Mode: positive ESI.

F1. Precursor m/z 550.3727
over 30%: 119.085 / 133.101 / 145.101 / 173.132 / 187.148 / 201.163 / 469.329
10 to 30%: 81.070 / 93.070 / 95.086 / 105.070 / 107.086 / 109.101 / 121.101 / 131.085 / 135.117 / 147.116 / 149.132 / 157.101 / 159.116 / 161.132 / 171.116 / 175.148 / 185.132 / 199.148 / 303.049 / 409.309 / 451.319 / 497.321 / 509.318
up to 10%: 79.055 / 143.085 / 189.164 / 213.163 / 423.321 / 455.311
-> Likely formula C31H48O7 ([M+NH4]+, ion C31H52NO7+). Likely class: Prenol lipids. (p = 0.98). CE 27.5.
Assigned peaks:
- 451.319 = C30H43O3+ (CH9NO4 lost)
- 409.309 = C28H41O2+
- 213.163 = C16H21+
- 201.163 = C15H21+
- 199.148 = C15H19+
- 189.164 = C14H21+
- 187.148 = C14H19+
- 185.132 = C14H17+
- 175.148 = C13H19+
- 173.132 = C13H17+
- 171.116 = C13H15+
- 161.132 = C12H17+
- 159.116 = C12H15+
- 157.101 = C12H13+
- 149.132 = C11H17+
- 147.116 = C11H15+
- 145.101 = C11H13+
- 143.085 = C11H11+
- 135.117 = C10H15+
- 133.101 = C10H13+
- 131.085 = C10H11+
- 121.101 = C9H13+
- 119.085 = C9H11+
- 109.101 = C8H13+
- 107.086 = C8H11+
- 105.070 = C8H9+
- 95.086 = C7H11+
- 93.070 = C7H9+
- 81.070 = C6H9+
- 79.055 = C6H7+

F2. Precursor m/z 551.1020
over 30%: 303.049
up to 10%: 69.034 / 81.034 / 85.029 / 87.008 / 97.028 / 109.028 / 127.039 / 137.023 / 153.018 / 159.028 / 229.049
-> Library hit: Quercetin 3-O-malonylglucoside; C24H22O15; [M+H]+; O=C(O)CC(=O)OCC1OC(Oc2c(-c3ccc(O)c(O)c3)oc3cc(O)cc(O)c3c2=O)C(O)C(O)C1O. Stereochemistry is not determined. Belongs to Phenylpropanoids and polyketides / Flavonoids. CE 27.5.
Assigned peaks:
- 303.049 = C15H11O7+
- 229.049 = C13H9O4+
- 159.028 = C6H7O5+
- 153.018 = C7H5O4+
- 137.023 = C7H5O3+
- 127.039 = C6H7O3+
- 109.028 = C6H5O2+
- 97.028 = C5H5O2+
- 87.008 = C3H3O3+
- 85.029 = C4H5O2+
- 81.034 = C5H5O+
- 69.034 = C4H5O+

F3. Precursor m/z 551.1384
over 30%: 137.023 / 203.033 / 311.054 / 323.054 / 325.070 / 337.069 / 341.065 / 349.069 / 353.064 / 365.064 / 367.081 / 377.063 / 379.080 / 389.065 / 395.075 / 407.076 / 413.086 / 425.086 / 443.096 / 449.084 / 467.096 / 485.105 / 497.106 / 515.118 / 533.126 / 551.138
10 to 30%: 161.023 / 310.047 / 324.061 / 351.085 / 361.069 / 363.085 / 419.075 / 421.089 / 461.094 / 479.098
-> Likely formula C25H26O14 ([M+H]+, ion C25H27O14+). (p = 0.93). CE 27.5.
Assigned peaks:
- 551.138 = C25H27O14+ precursor
- 515.118 = C25H23O12+ (2 H2O lost)
- 497.106 = C25H21O11+ (3 H2O lost)
- 479.098 = C25H19O10+ (H8O4 lost)
- 467.096 = C24H19O10+ (CH8O4 lost)
- 461.094 = C18H21O14+ (C7H6 lost)
- 443.096 = C22H19O10+
- 425.086 = C22H17O9+
- 419.075 = C23H15O8+
- 413.086 = C21H17O9+
- 407.076 = C22H15O8+
- 389.065 = C22H13O7+
- 367.081 = C20H15O7+
- 353.064 = C19H13O7+
- 351.085 = C20H15O6+
- 341.065 = C18H13O7+
- 325.070 = C18H13O6+
- 323.054 = C18H11O6+
- 311.054 = C17H11O6+
- 310.047 = C17H10O6+•
- 203.033 = C11H7O4+
- 161.023 = C9H5O3+
- 137.023 = C7H5O3+
Chance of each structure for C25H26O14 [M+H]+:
- 6,8-Di-C-arabionopyranosylluteolin, O=c1cc(-c2ccc(O)c(O)c2)oc2c(C3OCC(O)C(O)C3O)c(O)c(C3OCC(O)C(O)C3O)c(O)c12, p=20%
- other, p=80%

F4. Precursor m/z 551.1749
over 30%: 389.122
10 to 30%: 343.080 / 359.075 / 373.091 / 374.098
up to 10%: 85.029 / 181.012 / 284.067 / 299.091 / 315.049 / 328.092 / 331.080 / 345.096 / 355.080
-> Likely formula C26H30O13 ([M+H]+, ion C26H31O13+). (p = 0.99). CE 27.5.
Assigned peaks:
- 389.122 = C20H21O8+
- 374.098 = C19H18O8+•
- 373.091 = C19H17O8+
- 359.075 = C18H15O8+
- 355.080 = C19H15O7+
- 345.096 = C18H17O7+
- 343.080 = C18H15O7+
- 299.091 = C17H15O5+
- 85.029 = C4H5O2+
Chance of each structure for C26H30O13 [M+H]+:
- COc1cc(-c2cc(=O)c3c(OC4OC(CO)C(O)C(O)C4O)cc(OC)c(OC)c3o2)cc(OC)c1OC (in silico), p=19%
- other, p=81%

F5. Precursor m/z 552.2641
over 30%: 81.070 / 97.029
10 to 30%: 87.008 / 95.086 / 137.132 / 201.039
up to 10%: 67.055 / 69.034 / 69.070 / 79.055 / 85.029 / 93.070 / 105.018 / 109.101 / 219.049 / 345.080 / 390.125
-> Likely formula C24H38O13 ([M+NH4]+, ion C24H42NO13+). (p = 0.97). CE 27.5.
Assigned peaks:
- 219.049 = C8H11O7+
- 201.039 = C8H9O6+
- 137.132 = C10H17+
- 105.018 = C3H5O4+
- 97.029 = C5H5O2+
- 95.086 = C7H11+
- 87.008 = C3H3O3+
- 85.029 = C4H5O2+
- 81.070 = C6H9+
- 79.055 = C6H7+
- 69.070 = C5H9+
- 69.034 = C4H5O+
- 67.055 = C5H7+

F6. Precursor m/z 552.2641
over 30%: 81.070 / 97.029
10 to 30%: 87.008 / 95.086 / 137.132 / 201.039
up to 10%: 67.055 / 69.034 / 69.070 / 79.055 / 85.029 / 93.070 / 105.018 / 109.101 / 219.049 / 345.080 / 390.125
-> Likely formula C24H38O13 ([M+NH4]+, ion C24H42NO13+). (p = 0.97). CE 27.5.
Assigned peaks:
- 219.049 = C8H11O7+
- 201.039 = C8H9O6+
- 137.132 = C10H17+
- 105.018 = C3H5O4+
- 97.029 = C5H5O2+
- 95.086 = C7H11+
- 87.008 = C3H3O3+
- 85.029 = C4H5O2+
- 81.070 = C6H9+
- 79.055 = C6H7+
- 69.070 = C5H9+
- 69.034 = C4H5O+
- 67.055 = C5H7+

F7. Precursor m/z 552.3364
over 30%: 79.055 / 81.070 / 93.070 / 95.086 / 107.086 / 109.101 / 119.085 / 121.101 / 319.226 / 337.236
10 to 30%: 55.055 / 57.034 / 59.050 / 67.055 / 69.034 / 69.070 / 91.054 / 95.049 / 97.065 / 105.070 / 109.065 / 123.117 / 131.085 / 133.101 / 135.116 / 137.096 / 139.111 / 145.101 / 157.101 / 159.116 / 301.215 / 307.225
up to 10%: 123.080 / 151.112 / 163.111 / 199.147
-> Likely formula C26H46O11 ([M+NH4]+, ion C26H50NO11+). (p = 0.91). CE 27.5.
Assigned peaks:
- 301.215 = C20H29O2+
- 199.147 = C15H19+
- 163.111 = C11H15O+
- 159.116 = C12H15+
- 157.101 = C12H13+
- 151.112 = C10H15O+
- 145.101 = C11H13+
- 139.111 = C9H15O+
- 137.096 = C9H13O+
- 135.116 = C10H15+
- 133.101 = C10H13+
- 131.085 = C10H11+
- 123.117 = C9H15+
- 123.080 = C8H11O+
- 121.101 = C9H13+
- 119.085 = C9H11+
- 109.101 = C8H13+
- 109.065 = C7H9O+
- 107.086 = C8H11+
- 105.070 = C8H9+
- 97.065 = C6H9O+
- 95.086 = C7H11+
- 95.049 = C6H7O+
- 93.070 = C7H9+
- 91.054 = C7H7+
- 81.070 = C6H9+
- 79.055 = C6H7+
- 69.070 = C5H9+
- 69.034 = C4H5O+
- 67.055 = C5H7+
- 59.050 = C3H7O+
- 57.034 = C3H5O+
- 55.055 = C4H7+

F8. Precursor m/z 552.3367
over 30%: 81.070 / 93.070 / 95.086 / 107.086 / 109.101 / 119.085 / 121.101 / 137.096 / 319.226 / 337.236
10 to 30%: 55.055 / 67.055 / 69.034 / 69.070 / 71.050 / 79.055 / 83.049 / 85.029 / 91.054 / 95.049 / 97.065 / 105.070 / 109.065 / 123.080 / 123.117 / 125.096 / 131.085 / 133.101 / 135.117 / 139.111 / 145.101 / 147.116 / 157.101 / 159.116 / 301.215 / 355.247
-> Likely formula C26H46O11 ([M+NH4]+, ion C26H50NO11+). (p = 0.92). CE 27.5.
Assigned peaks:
- 355.247 = C20H35O5+
- 301.215 = C20H29O2+
- 159.116 = C12H15+
- 157.101 = C12H13+
- 147.116 = C11H15+
- 145.101 = C11H13+
- 139.111 = C9H15O+
- 137.096 = C9H13O+
- 135.117 = C10H15+
- 133.101 = C10H13+
- 131.085 = C10H11+
- 125.096 = C8H13O+
- 123.117 = C9H15+
- 123.080 = C8H11O+
- 121.101 = C9H13+
- 119.085 = C9H11+
- 109.101 = C8H13+
- 109.065 = C7H9O+
- 107.086 = C8H11+
- 105.070 = C8H9+
- 97.065 = C6H9O+
- 95.086 = C7H11+
- 95.049 = C6H7O+
- 93.070 = C7H9+
- 91.054 = C7H7+
- 85.029 = C4H5O2+
- 83.049 = C5H7O+
- 81.070 = C6H9+
- 79.055 = C6H7+
- 71.050 = C4H7O+
- 69.070 = C5H9+
- 69.034 = C4H5O+
- 67.055 = C5H7+
- 55.055 = C4H7+

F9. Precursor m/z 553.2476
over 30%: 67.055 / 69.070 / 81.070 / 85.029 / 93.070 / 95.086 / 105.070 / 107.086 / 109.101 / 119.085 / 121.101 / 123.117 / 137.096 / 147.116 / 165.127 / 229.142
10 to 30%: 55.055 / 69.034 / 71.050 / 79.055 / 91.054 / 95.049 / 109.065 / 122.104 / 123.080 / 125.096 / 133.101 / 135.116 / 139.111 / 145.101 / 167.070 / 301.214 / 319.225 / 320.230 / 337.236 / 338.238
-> Likely formula C24H40O14 ([M+H]+, ion C24H41O14+). (p = 0.90). CE 27.5.
Assigned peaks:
- 337.236 = C20H33O4+
- 229.142 = C12H21O4+
- 167.070 = C9H11O3+
- 165.127 = C11H17O+
- 147.116 = C11H15+
- 145.101 = C11H13+
- 139.111 = C9H15O+
- 137.096 = C9H13O+
- 135.116 = C10H15+
- 133.101 = C10H13+
- 125.096 = C8H13O+
- 123.117 = C9H15+
- 123.080 = C8H11O+
- 121.101 = C9H13+
- 119.085 = C9H11+
- 109.101 = C8H13+
- 109.065 = C7H9O+
- 107.086 = C8H11+
- 105.070 = C8H9+
- 95.086 = C7H11+
- 95.049 = C6H7O+
- 93.070 = C7H9+
- 91.054 = C7H7+
- 85.029 = C4H5O2+
- 81.070 = C6H9+
- 79.055 = C6H7+
- 71.050 = C4H7O+
- 69.070 = C5H9+
- 69.034 = C4H5O+
- 67.055 = C5H7+
- 55.055 = C4H7+

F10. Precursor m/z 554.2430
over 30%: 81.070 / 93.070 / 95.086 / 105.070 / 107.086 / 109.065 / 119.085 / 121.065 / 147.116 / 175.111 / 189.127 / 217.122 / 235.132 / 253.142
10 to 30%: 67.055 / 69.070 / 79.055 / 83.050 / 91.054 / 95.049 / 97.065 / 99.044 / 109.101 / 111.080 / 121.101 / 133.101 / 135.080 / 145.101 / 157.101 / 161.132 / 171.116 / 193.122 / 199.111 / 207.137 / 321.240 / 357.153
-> Likely formula C23H36O14 ([M+NH4]+, ion C23H40NO14+). (p = 0.94). CE 27.5.
Assigned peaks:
- 357.153 = C17H25O8+
- 253.142 = C14H21O4+
- 235.132 = C14H19O3+
- 217.122 = C14H17O2+
- 207.137 = C13H19O2+
- 199.111 = C14H15O+
- 193.122 = C12H17O2+
- 189.127 = C13H17O+
- 175.111 = C12H15O+
- 171.116 = C13H15+
- 161.132 = C12H17+
- 157.101 = C12H13+
- 147.116 = C11H15+
- 145.101 = C11H13+
- 135.080 = C9H11O+
- 133.101 = C10H13+
- 121.101 = C9H13+
- 121.065 = C8H9O+
- 119.085 = C9H11+
- 111.080 = C7H11O+
- 109.101 = C8H13+
- 109.065 = C7H9O+
- 107.086 = C8H11+
- 105.070 = C8H9+
- 99.044 = C5H7O2+
- 97.065 = C6H9O+
- 95.086 = C7H11+
- 95.049 = C6H7O+
- 93.070 = C7H9+
- 91.054 = C7H7+
- 83.050 = C5H7O+
- 81.070 = C6H9+
- 79.055 = C6H7+
- 69.070 = C5H9+
- 67.055 = C5H7+

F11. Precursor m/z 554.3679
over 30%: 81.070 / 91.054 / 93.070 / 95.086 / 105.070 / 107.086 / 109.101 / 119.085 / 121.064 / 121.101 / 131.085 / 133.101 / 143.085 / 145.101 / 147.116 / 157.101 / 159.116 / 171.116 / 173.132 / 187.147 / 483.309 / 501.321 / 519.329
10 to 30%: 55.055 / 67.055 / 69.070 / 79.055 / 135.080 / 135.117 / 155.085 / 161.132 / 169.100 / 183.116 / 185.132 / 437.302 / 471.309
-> Likely formula C30H48O8 ([M+NH4]+, ion C30H52NO8+). (p = 0.93). CE 27.5.
Assigned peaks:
- 501.321 = C30H45O6+ (2 H2O + NH3 lost)
- 483.309 = C30H43O5+ (H9NO3 lost)
- 471.309 = C29H43O5+ (CH9NO3 lost)
- 187.147 = C14H19+
- 185.132 = C14H17+
- 183.116 = C14H15+
- 173.132 = C13H17+
- 171.116 = C13H15+
- 169.100 = C13H13+
- 161.132 = C12H17+
- 159.116 = C12H15+
- 157.101 = C12H13+
- 155.085 = C12H11+
- 147.116 = C11H15+
- 145.101 = C11H13+
- 143.085 = C11H11+
- 135.117 = C10H15+
- 135.080 = C9H11O+
- 133.101 = C10H13+
- 131.085 = C10H11+
- 121.101 = C9H13+
- 121.064 = C8H9O+
- 119.085 = C9H11+
- 109.101 = C8H13+
- 107.086 = C8H11+
- 105.070 = C8H9+
- 95.086 = C7H11+
- 93.070 = C7H9+
- 91.054 = C7H7+
- 81.070 = C6H9+
- 79.055 = C6H7+
- 69.070 = C5H9+
- 67.055 = C5H7+
- 55.055 = C4H7+
Chance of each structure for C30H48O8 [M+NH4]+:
- Pladienolide B, CCC(O)C(C)C1OC1CC(C)C=CC=C(C)C1OC(=O)CC(O)CCC(C)(O)C(OC(C)=O)C=CC1C, p=8%
- CCC(O)C(C)C1OC1CC(C)(O)C=CC=C(C)C1OC(=O)CC(O)CCC(C)C(OC(C)=O)C=CC1C, p=6%
- other, p=86%

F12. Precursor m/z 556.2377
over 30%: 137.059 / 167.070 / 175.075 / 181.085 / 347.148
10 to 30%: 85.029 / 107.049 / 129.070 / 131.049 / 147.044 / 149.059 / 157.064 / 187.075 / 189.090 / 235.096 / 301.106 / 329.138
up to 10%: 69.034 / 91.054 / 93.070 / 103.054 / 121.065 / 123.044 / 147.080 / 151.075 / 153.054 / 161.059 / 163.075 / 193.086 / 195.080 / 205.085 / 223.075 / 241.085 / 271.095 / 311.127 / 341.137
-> Likely formula C26H34O12 ([M+NH4]+, ion C26H38NO12+). Likely class: 2-arylbenzofuran flavonoids. (p = 0.95). CE 27.5.
Assigned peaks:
- 347.148 = C19H23O6+
- 329.138 = C19H21O5+
- 301.106 = C17H17O5+
- 241.085 = C15H13O3+
- 235.096 = C13H15O4+
- 223.075 = C15H11O2+
- 205.085 = C12H13O3+
- 195.080 = C14H11O+
- 193.086 = C11H13O3+
- 189.090 = C12H13O2+
- 187.075 = C12H11O2+
- 181.085 = C10H13O3+
- 175.075 = C11H11O2+
- 167.070 = C9H11O3+
- 163.075 = C10H11O2+
- 161.059 = C10H9O2+
- 157.064 = C11H9O+
- 153.054 = C8H9O3+
- 151.075 = C9H11O2+
- 149.059 = C9H9O2+
- 147.080 = C10H11O+
- 147.044 = C9H7O2+
- 137.059 = C8H9O2+
- 131.049 = C9H7O+
- 129.070 = C10H9+
- 123.044 = C7H7O2+
- 121.065 = C8H9O+
- 107.049 = C7H7O+
- 103.054 = C8H7+
- 93.070 = C7H9+
- 91.054 = C7H7+
- 85.029 = C4H5O2+
- 69.034 = C4H5O+

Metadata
Organism listed for the study: Nerium oleander
Acquired on: Q Exactive
Title: Reference metabolome of Nerium oleander, several tissues, redundant spectra removed
